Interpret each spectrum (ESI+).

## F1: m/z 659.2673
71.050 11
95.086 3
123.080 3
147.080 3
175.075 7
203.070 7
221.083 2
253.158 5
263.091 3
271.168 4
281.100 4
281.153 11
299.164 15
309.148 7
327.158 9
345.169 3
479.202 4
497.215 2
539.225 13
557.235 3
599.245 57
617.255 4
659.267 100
C32H44NaO13+; most likely C32H44O13 as [M+Na]+. No structure assigned. Eluted at 409 s.
Peak formulas, by exact mass: m/z 659.267 C32H44NaO13+ (precursor) | m/z 617.255 C30H42NaO12+ loss of C2H2O | m/z 599.245 C30H40NaO11+ loss of C2H4O2 | m/z 497.215 C26H34NaO8+ loss of C6H10O5 | m/z 479.202 C26H32NaO7+ loss of C6H12O6 | m/z 221.083 C12H13O4+ | m/z 203.070 C12H11O3+ | m/z 175.075 C11H11O2+ | m/z 147.080 C10H11O+ | m/z 123.080 C8H11O+ | m/z 95.086 C7H11+ | m/z 71.050 C4H7O+

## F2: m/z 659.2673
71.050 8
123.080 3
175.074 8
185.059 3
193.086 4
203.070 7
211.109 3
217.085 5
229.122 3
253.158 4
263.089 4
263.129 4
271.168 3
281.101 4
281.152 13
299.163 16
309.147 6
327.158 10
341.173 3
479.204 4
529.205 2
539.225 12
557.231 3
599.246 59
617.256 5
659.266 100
C32H44NaO13+; most likely C32H44O13 as [M+Na]+. No structure assigned. Eluted at 408 s.
Peak formulas, by exact mass: m/z 659.266 C32H44NaO13+ (precursor) | m/z 617.256 C30H42NaO12+ loss of C2H2O | m/z 599.246 C30H40NaO11+ loss of C2H4O2 | m/z 557.231 C28H38NaO10+ loss of C4H6O3 | m/z 479.204 C26H32NaO7+ loss of C6H12O6 | m/z 263.129 C15H19O4+ | m/z 211.109 C13H16NaO+ | m/z 193.086 C11H13O3+ | m/z 123.080 C8H11O+ | m/z 71.050 C4H7O+

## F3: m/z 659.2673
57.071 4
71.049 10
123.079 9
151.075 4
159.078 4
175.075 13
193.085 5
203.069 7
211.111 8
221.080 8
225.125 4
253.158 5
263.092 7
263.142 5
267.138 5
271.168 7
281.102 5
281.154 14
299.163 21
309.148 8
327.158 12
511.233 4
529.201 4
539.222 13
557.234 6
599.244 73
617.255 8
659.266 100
C32H44NaO13+; most likely C32H44O13 as [M+Na]+. No structure assigned. Eluted at 407 s.
Peak formulas, by exact mass: m/z 659.266 C32H44NaO13+ (precursor) | m/z 617.255 C30H42NaO12+ loss of C2H2O | m/z 599.244 C30H40NaO11+ loss of C2H4O2 | m/z 539.222 C28H36NaO9+ loss of C4H8O4 | m/z 529.201 C26H34NaO10+ loss of C6H10O3 | m/z 263.092 C14H15O5+ | m/z 175.075 C11H11O2+ | m/z 159.078 C9H12NaO+ | m/z 151.075 C9H11O2+ | m/z 71.049 C4H7O+ | m/z 57.071 C4H9+

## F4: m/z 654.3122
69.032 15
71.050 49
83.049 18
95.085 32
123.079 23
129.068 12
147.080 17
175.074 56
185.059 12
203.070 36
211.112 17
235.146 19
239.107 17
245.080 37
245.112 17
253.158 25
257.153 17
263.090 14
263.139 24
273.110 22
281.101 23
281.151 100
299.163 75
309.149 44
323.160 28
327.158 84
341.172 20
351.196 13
Composition C32H48NO13+; not identified further. Eluted at 409 s.
Peak formulas, by exact mass: m/z 351.196 C23H27O3+ | m/z 341.172 C21H25O4+ | m/z 327.158 C20H23O4+ | m/z 309.149 C20H21O3+ | m/z 299.163 C19H23O3+ | m/z 281.151 C19H21O2+ | m/z 281.101 C14H17O6+ | m/z 273.110 C16H17O4+ | m/z 263.090 C14H15O5+ | m/z 257.153 C17H21O2+ | m/z 253.158 C18H21O+ | m/z 245.080 C14H13O4+ | m/z 239.107 C16H15O2+ | m/z 235.146 C18H19+ | m/z 211.112 C15H15O+ | m/z 203.070 C12H11O3+ | m/z 185.059 C12H9O2+ | m/z 175.074 C11H11O2+ | m/z 147.080 C10H11O+ | m/z 129.068 C10H9+ | m/z 123.079 C8H11O+ | m/z 95.085 C7H11+ | m/z 83.049 C5H7O+ | m/z 71.050 C4H7O+ | m/z 69.032 C4H5O+

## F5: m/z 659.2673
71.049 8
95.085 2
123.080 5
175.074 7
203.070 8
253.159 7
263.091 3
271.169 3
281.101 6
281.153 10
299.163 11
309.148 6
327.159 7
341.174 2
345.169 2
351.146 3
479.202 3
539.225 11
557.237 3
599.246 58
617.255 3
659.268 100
C32H44NaO13+; most likely C32H44O13 as [M+Na]+. No structure assigned. Eluted at 411 s.
Peak formulas, by exact mass: m/z 659.268 C32H44NaO13+ (precursor) | m/z 617.255 C30H42NaO12+ loss of C2H2O | m/z 599.246 C30H40NaO11+ loss of C2H4O2 | m/z 479.202 C26H32NaO7+ loss of C6H12O6 | m/z 351.146 C18H23O7+ | m/z 203.070 C12H11O3+ | m/z 123.080 C8H11O+ | m/z 95.085 C7H11+ | m/z 71.049 C4H7O+

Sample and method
Source: Euphorbia amygdaloides ssp semiperfoliata
Preparation in this study: Plant extract and fractions analysed by supercritical fluid chromatography (CO2 with ethanol) on an Agilent 6540 QTOF.
Sample metadata: method: SFC-QTOF MS/MS, Agilent 6540, CO2 with ethanol
Dataset: SFC-MS/MS of extract and fractions from Euphorbia amygdaloides ssp semiperfoliata (Euphorbiaceae, plant)
Repository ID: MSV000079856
